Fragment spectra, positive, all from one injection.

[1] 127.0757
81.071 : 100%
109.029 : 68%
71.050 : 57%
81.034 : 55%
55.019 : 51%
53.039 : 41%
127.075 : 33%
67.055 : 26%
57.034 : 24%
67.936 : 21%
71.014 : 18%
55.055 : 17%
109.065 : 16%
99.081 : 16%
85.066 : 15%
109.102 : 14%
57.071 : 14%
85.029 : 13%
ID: Ion formula C7H11O2+; adduct and structure open. Confidence 0.99. It comes off at 0.1 min.
Fragment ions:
  127.075: C7H11O2+ precursor
  109.065: C7H9O+
  99.081: C6H11O+
  85.066: C5H9O+
  85.029: C4H5O2+
  81.071: C6H9+
  81.034: C5H5O+
  71.050: C4H7O+
  71.014: C3H3O2+
  67.055: C5H7+
  57.071: C4H9+
  57.034: C3H5O+
  55.055: C4H7+
  55.019: C3H3O+
  53.039: C4H5+

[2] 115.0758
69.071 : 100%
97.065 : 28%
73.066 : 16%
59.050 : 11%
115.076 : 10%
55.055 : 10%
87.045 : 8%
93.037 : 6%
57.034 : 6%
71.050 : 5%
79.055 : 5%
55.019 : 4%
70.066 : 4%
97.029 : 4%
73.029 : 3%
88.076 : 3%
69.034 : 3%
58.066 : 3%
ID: C6H11O2+; most likely C6H10O2 as [M+H]+. No structure assigned. Likely class: Lactones. Confidence 0.98. It comes off at 0.2 min.
Fragment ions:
  115.076: C6H11O2+ precursor
  97.065: C6H9O+
  87.045: C4H7O2+
  79.055: C6H7+
  73.066: C4H9O+
  71.050: C4H7O+
  69.071: C5H9+
  59.050: C3H7O+
  57.034: C3H5O+
  55.055: C4H7+
  55.019: C3H3O+

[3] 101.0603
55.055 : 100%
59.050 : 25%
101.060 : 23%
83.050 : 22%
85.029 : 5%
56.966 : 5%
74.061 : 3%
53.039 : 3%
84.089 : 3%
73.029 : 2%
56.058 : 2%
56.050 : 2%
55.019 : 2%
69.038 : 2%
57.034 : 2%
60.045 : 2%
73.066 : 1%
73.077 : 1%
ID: C5H9O2+; most likely C5H8O2 as [M+H]+. No structure assigned. Confidence 0.96. It comes off at 0.2 min.
Possible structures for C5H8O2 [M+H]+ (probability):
  5-valerolactone, O=C1CCCCO1 (31%)
  pent-2-enoic acid, CCC=CC(=O)O (9%)
  4-ethyloxetan-2-one, CCC1CC(=O)O1 (5%)
  other (55%)
Fragment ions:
  101.060: C5H9O2+ precursor
  85.029: C4H5O2+
  83.050: C5H7O+
  59.050: C3H7O+
  55.055: C4H7+

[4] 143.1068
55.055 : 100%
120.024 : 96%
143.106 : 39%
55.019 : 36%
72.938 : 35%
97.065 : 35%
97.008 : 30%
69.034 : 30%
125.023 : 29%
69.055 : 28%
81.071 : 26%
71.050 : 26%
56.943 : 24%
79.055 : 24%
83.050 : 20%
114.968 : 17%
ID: Ion formula C8H15O2+; adduct and structure open. Confidence 0.91. It comes off at 0.4 min.
Possible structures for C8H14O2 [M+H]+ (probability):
  2-hydroxyoct-7-en-4-one, C=CCCC(=O)CC(C)O (8%)
  3-pentyloxirane-2-carbaldehyde, CCCCCC1OC1C=O (4%)
  other (88%)
Fragment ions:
  143.106: C8H15O2+ precursor
  97.065: C6H9O+
  83.050: C5H7O+
  81.071: C6H9+
  79.055: C6H7+
  71.050: C4H7O+
  69.034: C4H5O+
  55.055: C4H7+
  55.019: C3H3O+

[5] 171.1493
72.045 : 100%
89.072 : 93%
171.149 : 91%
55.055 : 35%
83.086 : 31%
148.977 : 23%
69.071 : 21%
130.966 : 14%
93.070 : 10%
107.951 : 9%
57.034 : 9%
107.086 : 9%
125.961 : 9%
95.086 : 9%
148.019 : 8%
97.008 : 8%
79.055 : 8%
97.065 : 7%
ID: C9H19N2O+; most likely C9H18N2O as [M+H]+. No structure assigned. Confidence 0.93. It comes off at 0.5 min.
Possible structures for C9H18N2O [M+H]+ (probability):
  3-Cyclohexyl-1,1-dimethylurea, CN(C)C(=O)NC1CCCCC1 (37%)
  other (63%)
Fragment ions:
  171.149: C9H19N2O+ precursor
  107.086: C8H11+
  97.065: C6H9O+
  95.086: C7H11+
  93.070: C7H9+
  89.072: C3H9N2O+
  83.086: C6H11+
  79.055: C6H7+
  72.045: C3H6NO+
  69.071: C5H9+
  57.034: C3H5O+
  55.055: C4H7+

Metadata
Acquired on: Q Exactive
Preparation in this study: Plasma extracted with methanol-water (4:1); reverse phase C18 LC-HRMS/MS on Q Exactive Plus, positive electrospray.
Method: C18 positive, Q Exactive Plus
Run type: pooled QC
Project: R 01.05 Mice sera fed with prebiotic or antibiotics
